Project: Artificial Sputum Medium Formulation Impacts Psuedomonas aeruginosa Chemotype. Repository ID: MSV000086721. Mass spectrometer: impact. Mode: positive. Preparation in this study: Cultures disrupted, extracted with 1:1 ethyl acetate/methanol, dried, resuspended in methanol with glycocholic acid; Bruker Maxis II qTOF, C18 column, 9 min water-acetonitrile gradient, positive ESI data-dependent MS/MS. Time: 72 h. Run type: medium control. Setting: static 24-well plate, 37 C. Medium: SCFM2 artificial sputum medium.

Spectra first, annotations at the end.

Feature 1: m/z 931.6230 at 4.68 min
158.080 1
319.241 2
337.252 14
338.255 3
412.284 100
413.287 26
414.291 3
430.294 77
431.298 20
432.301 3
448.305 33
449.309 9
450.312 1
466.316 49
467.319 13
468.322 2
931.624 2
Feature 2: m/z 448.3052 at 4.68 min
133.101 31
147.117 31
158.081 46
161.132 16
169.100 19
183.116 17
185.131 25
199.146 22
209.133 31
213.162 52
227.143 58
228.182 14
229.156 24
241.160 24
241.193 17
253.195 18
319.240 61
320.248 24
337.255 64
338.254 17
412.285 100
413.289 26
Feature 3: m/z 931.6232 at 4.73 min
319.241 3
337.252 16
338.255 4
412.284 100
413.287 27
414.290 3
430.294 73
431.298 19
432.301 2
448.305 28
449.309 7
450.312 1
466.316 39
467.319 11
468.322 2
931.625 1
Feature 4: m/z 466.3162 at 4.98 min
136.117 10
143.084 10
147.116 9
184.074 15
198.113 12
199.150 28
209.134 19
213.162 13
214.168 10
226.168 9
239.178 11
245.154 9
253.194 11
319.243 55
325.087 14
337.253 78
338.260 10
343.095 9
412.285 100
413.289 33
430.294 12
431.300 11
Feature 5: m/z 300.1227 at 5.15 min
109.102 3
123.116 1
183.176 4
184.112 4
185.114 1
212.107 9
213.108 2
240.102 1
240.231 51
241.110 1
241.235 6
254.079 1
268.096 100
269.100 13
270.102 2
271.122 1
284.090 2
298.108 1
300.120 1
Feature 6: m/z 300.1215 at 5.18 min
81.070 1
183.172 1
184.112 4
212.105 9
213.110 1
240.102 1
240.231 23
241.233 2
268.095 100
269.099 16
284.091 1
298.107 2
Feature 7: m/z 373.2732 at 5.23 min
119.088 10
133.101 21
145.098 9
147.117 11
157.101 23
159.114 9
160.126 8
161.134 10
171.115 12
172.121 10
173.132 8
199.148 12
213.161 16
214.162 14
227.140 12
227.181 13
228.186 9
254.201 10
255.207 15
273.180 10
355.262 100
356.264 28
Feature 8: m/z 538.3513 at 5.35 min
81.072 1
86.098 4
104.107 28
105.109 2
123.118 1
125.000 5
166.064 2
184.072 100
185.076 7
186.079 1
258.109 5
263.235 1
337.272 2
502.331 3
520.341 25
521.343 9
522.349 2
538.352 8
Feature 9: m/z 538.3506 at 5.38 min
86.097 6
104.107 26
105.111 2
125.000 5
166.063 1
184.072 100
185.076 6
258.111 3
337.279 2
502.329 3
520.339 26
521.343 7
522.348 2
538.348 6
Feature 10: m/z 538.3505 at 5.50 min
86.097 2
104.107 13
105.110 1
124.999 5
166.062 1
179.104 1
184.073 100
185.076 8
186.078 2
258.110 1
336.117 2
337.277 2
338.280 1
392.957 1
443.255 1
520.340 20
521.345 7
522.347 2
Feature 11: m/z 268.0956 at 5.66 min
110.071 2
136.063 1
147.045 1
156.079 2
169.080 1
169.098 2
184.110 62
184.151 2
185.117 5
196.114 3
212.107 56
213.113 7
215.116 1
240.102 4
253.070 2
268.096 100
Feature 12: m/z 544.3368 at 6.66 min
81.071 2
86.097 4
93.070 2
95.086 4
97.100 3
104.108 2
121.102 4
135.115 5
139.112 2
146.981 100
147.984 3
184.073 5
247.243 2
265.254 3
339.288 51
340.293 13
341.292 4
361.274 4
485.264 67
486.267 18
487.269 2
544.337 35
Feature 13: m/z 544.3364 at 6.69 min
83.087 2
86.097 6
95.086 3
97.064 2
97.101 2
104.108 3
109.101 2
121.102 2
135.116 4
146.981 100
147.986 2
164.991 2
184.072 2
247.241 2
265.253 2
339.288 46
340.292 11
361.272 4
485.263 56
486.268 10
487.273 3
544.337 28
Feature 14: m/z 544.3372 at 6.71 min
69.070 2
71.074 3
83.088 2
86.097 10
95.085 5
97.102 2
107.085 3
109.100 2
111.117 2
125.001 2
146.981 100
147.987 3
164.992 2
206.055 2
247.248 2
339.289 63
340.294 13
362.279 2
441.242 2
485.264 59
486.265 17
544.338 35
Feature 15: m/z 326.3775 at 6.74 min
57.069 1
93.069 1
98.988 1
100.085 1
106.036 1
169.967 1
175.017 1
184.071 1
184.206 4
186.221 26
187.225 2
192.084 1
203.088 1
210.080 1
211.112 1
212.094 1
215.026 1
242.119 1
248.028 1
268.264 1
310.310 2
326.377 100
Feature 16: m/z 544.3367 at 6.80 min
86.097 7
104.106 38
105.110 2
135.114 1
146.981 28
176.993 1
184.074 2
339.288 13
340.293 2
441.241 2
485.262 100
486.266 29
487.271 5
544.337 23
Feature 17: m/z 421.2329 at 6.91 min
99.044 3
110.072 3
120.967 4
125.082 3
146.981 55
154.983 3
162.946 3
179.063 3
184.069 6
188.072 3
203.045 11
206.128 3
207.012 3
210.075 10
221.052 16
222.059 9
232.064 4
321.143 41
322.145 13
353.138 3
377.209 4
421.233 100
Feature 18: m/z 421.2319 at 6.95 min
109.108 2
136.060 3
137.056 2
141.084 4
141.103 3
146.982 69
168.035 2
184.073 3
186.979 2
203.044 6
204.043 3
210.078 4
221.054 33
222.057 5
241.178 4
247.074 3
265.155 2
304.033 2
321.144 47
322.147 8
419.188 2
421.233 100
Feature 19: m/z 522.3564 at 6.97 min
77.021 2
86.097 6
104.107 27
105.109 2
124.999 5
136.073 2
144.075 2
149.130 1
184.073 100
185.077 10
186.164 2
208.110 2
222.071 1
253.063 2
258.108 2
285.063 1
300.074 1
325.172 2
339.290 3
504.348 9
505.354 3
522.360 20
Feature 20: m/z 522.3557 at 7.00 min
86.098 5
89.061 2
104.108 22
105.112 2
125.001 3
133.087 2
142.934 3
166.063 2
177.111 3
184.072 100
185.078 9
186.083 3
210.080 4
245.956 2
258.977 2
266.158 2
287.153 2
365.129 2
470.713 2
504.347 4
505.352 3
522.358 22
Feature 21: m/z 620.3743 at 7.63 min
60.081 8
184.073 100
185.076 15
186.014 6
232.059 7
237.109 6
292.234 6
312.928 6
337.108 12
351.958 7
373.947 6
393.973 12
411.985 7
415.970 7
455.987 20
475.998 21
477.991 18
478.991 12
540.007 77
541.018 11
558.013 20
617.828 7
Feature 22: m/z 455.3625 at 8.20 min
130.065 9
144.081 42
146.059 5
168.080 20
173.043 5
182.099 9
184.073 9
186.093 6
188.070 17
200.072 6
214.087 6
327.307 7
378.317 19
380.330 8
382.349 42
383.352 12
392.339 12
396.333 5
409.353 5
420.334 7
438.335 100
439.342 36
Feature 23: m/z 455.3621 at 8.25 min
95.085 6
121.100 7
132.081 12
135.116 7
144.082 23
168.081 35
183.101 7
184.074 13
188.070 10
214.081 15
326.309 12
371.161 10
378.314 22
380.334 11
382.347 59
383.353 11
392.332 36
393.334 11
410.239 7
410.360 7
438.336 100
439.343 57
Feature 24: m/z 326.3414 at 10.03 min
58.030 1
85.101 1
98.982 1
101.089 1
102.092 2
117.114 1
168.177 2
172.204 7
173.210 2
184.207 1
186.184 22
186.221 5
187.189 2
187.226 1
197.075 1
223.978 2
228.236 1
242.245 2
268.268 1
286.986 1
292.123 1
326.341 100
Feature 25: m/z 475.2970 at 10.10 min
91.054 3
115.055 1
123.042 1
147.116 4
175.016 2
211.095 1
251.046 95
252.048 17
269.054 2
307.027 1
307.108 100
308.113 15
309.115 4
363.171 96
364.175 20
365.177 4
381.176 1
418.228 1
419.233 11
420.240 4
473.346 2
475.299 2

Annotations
1 (931.6230): The ion is C52H87N2O12+.
Peak assignments: m/z 931.624 C52H87N2O12+ (precursor) | m/z 466.316 C26H44NO6+ | m/z 448.305 C26H42NO5+ | m/z 430.294 C26H40NO4+ | m/z 412.284 C26H38NO3+ | m/z 337.252 C24H33O+
2 (448.3052): The ion is C26H42NO5+.
Peak assignments: m/z 412.285 C26H38NO3+ | m/z 319.240 C24H31+ | m/z 253.195 C19H25+ | m/z 241.193 C18H25+ | m/z 229.156 C16H21O+ | m/z 227.143 C16H19O+ | m/z 213.162 C16H21+ | m/z 209.133 C16H17+ | m/z 199.146 C15H19+ | m/z 185.131 C14H17+ | m/z 183.116 C14H15+ | m/z 169.100 C13H13+ | m/z 161.132 C12H17+ | m/z 158.081 C7H12NO3+ | m/z 147.117 C11H15+ | m/z 133.101 C10H13+
3 (931.6232): The ion is C52H87N2O12+.
Peak assignments: m/z 931.625 C52H87N2O12+ (precursor) | m/z 466.316 C26H44NO6+ | m/z 448.305 C26H42NO5+ | m/z 430.294 C26H40NO4+ | m/z 412.284 C26H38NO3+ | m/z 337.252 C24H33O+
4 (466.3162): glycocholic acid, CC(CCC(=O)NCC(=O)O)C1CCC2C3C(O)CC4CC(O)CCC4(C)C3CC(O)C12C or a close isomer (C26H43NO6, [M+H]+).
Peak assignments: m/z 430.294 C26H40NO4+ | m/z 412.285 C26H38NO3+ | m/z 337.253 C24H33O+ | m/z 319.243 C24H31+ | m/z 253.194 C19H25+ | m/z 245.154 C16H21O2+ | m/z 239.178 C18H23+ | m/z 213.162 C16H21+ | m/z 198.113 C10H16NO3+ | m/z 184.074 C12H10NO+ | m/z 147.116 C11H15+ | m/z 143.084 C11H11+
Ranked candidates for C26H43NO6 [M+H]+: glycocholic acid, CC(CCC(=O)NCC(=O)O)C1CCC2C3C(O)CC4CC(O)CCC4(C)C3CC(O)C12C: 48% | CC(CCC(=O)NCC(=O)O)C1CCC2C3(O)CCC4CC(O)CCC4(C)C3CC(O)C12C: 17% | none of these: 35%
5 (300.1227): Likely formula C17H17NO4 ([M+H]+, ion C17H18NO4+).
Peak assignments: m/z 300.120 C17H18NO4+ (precursor) | m/z 268.096 C16H14NO3+ | m/z 212.107 C14H14NO+
Ranked candidates for C17H17NO4 [M+H]+: COC(=O)c1cc2cc3c4c(c2oc1=O)CCCN4CCC3 (in silico): 21% | none of these: 79%
6 (300.1215): Likely formula C17H17NO4 ([M+H]+, ion C17H18NO4+).
Peak assignments: m/z 268.095 C16H14NO3+ | m/z 212.105 C14H14NO+
Ranked candidates for C17H17NO4 [M+H]+: COC(=O)c1cc2cc3c4c(c2oc1=O)CCCN4CCC3 (in silico): 21% | none of these: 79%
7 (373.2732): The ion is C24H37O3+. Likely class: Steroids and steroid derivatives.
Peak assignments: m/z 355.262 C24H35O2+ | m/z 199.148 C15H19+ | m/z 173.132 C13H17+ | m/z 171.115 C13H15+ | m/z 157.101 C12H13+ | m/z 147.117 C11H15+ | m/z 133.101 C10H13+
8 (538.3513): Likely formula C26H52NO8P ([M+H]+, ion C26H53NO8P+).
Peak assignments: m/z 538.352 C26H53NO8P+ (precursor) | m/z 520.341 C26H51NO7P+ | m/z 184.072 C5H15NO4P+ | m/z 125.000 C2H6O4P+ | m/z 104.107 C5H14NO+
9 (538.3506): Likely formula C26H52NO8P ([M+H]+, ion C26H53NO8P+).
Peak assignments: m/z 538.348 C26H53NO8P+ (precursor) | m/z 520.339 C26H51NO7P+ | m/z 184.072 C5H15NO4P+ | m/z 125.000 C2H6O4P+ | m/z 104.107 C5H14NO+ | m/z 86.097 C5H12N+
10 (538.3505): Likely formula C26H52NO8P ([M+H]+, ion C26H53NO8P+). Likely class: Glycerophospholipids.
Peak assignments: m/z 520.340 C26H51NO7P+ | m/z 184.073 C5H15NO4P+ | m/z 124.999 C2H6O4P+ | m/z 104.107 C5H14NO+
11 (268.0956): The ion is C16H14NO3+.
Peak assignments: m/z 268.096 C16H14NO3+ (precursor) | m/z 240.102 C15H14NO2+ | m/z 212.107 C14H14NO+ | m/z 184.110 C13H14N+
Ranked candidates for C16H15NO4 [M+H-H2O]+: Coumarin 343, O=C(O)c1cc2cc3c4c(c2oc1=O)CCCN4CCC3: 30% | none of these: 70%
12 (544.3368): Likely formula C26H52NO7P ([M+Na]+, ion C26H52NNaO7P+).
Peak assignments: m/z 544.337 C26H52NNaO7P+ (precursor) | m/z 485.264 C23H43NaO7P+ | m/z 361.274 C23H37O3+ | m/z 146.981 C2H5NaO4P+ | m/z 86.097 C5H12N+
13 (544.3364): Likely formula C26H52NO7P ([M+Na]+, ion C26H52NNaO7P+).
Peak assignments: m/z 544.337 C26H52NNaO7P+ (precursor) | m/z 485.263 C23H43NaO7P+ | m/z 146.981 C2H5NaO4P+ | m/z 86.097 C5H12N+
14 (544.3372): Likely formula C26H52NO7P ([M+Na]+, ion C26H52NNaO7P+). Likely class: Glycerophospholipids.
Peak assignments: m/z 544.338 C26H52NNaO7P+ (precursor) | m/z 485.264 C23H43NaO7P+ | m/z 339.289 C21H39O3+ | m/z 146.981 C2H5NaO4P+ | m/z 95.085 C7H11+ | m/z 86.097 C5H12N+
15 (326.3775): The ion is C22H48N+.
Peak assignments: m/z 326.377 C22H48N+ (precursor) | m/z 186.221 C12H28N+ | m/z 184.206 C12H26N+
16 (544.3367): Tentative: LPC 18:1 (C26H52NO7P, [M+Na]+). Double-bond position and branching are not determined.
Peak assignments: m/z 544.337 C26H52NNaO7P+ (precursor) | m/z 485.262 C23H43NaO7P+ | m/z 146.981 C2H5NaO4P+ | m/z 104.106 C5H14NO+ | m/z 86.097 C5H12N+
17 (421.2329): Level 3: C18H39O7P | [M+Na]+ | Tri(butoxyethyl)phosphate or isomer | CCCCOCCOP(=O)(OCCOCCCC)OCCOCCCC.
Peak assignments: m/z 421.233 C18H39NaO7P+ (precursor) | m/z 321.143 C12H27NaO6P+ | m/z 146.981 C2H5NaO4P+
18 (421.2319): Neutral formula C18H39O7P ([M+Na]+); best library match Tri(butoxyethyl)phosphate, SMILES C(C)CCOCCOP(=O)(OCCOCCCC)OCCOCCCC.
Peak assignments: m/z 421.233 C18H39NaO7P+ (precursor) | m/z 321.144 C12H27NaO6P+ | m/z 221.054 C6H15NaO5P+ | m/z 203.044 C6H13NaO4P+ | m/z 146.982 C2H5NaO4P+
19 (522.3564): [M+H]+ of LPC 18:1, C26H52NO7P (rule-based lipid annotation).
Peak assignments: m/z 522.360 C26H53NO7P+ (precursor) | m/z 184.073 C5H15NO4P+ | m/z 124.999 C2H6O4P+ | m/z 104.107 C5H14NO+ | m/z 86.097 C5H12N+
20 (522.3557): lysophosphatidylcholine; LPC 18:1; C26H52NO7P; [M+H]+. The chain is known only by its carbons and double bonds.
Peak assignments: m/z 522.358 C26H53NO7P+ (precursor) | m/z 184.072 C5H15NO4P+ | m/z 104.108 C5H14NO+
21 (620.3743): No annotation.
22 (455.3625): Likely formula C29H46N2O2 ([M+H]+, ion C29H47N2O2+).
Peak assignments: m/z 438.335 C29H44NO2+ | m/z 409.353 C28H45N2+ | m/z 380.330 C27H42N+ | m/z 200.072 C12H10NO2+ | m/z 188.070 C11H10NO2+ | m/z 168.080 C12H10N+ | m/z 146.059 C9H8NO+ | m/z 144.081 C10H10N+ | m/z 130.065 C9H8N+
Ranked candidates for C29H46N2O2 [M+H]+: CCCCCCCCCCCCCCCCCC1NC(C(=O)O)Cc2c1[nH]c1ccccc21 (in silico): 20% | none of these: 80%
23 (455.3621): Likely formula C29H46N2O2 ([M+H]+, ion C29H47N2O2+).
Peak assignments: m/z 438.336 C29H44NO2+ | m/z 392.332 C28H42N+ | m/z 382.347 C27H44N+ | m/z 378.314 C27H40N+ | m/z 188.070 C11H10NO2+ | m/z 184.074 C12H10NO+ | m/z 168.081 C12H10N+ | m/z 135.116 C10H15+ | m/z 132.081 C9H10N+ | m/z 121.100 C9H13+ | m/z 95.085 C7H11+
Ranked candidates for C29H46N2O2 [M+H]+: CCCCCCCCCCCCCCCCCC1NC(C(=O)O)Cc2c1[nH]c1ccccc21 (in silico): 20% | none of these: 80%
24 (326.3414): Likely formula C21H43NO ([M+H]+, ion C21H44NO+).
Peak assignments: m/z 326.341 C21H44NO+ (precursor) | m/z 242.245 C15H32NO+ | m/z 186.221 C12H28N+ | m/z 186.184 C11H24NO+ | m/z 184.207 C12H26N+ | m/z 172.204 C11H26N+ | m/z 102.092 C5H12NO+ | m/z 85.101 C6H13+
Ranked candidates for C21H43NO [M+H]+: N-decyl-N-methyldecanamide, CCCCCCCCCCN(C)C(=O)CCCCCCCCC: 49% | N-decylundecanamide, CCCCCCCCCCNC(=O)CCCCCCCCCC: 19% | none of these: 32%
25 (475.2970): Likely formula C28H43O4P ([M+H]+, ion C28H44O4P+). Likely class: Organic phosphoric acids and derivatives.
Peak assignments: m/z 475.299 C28H44O4P+ (precursor) | m/z 419.233 C24H36O4P+ | m/z 363.171 C20H28O4P+ | m/z 307.108 C16H20O4P+ | m/z 251.046 C12H12O4P+
Ranked candidates for C28H43O4P [M+H]+: bis(2,4-ditert-butylphenyl) hydrogen phosphate, CC(C)(C)c1ccc(OP(=O)(O)Oc2ccc(C(C)(C)C)cc2C(C)(C)C)c(C(C)(C)C)c1: 30% | bis(2,6-ditert-butylphenyl) hydrogen phosphate, CC(C)(C)c1cccc(C(C)(C)C)c1OP(=O)(O)Oc1c(C(C)(C)C)cccc1C(C)(C)C: 7% | CC(C)(C)CC(C)(C)c1ccc(OP(=O)(O)Oc2ccc(C(C)(C)CC(C)(C)C)cc2)cc1: 4% | bis(3,5-ditert-butylphenyl) hydrogen phosphate, CC(C)(C)c1cc(OP(=O)(O)Oc2cc(C(C)(C)C)cc(C(C)(C)C)c2)cc(C(C)(C)C)c1: 3% | none of these: 56%
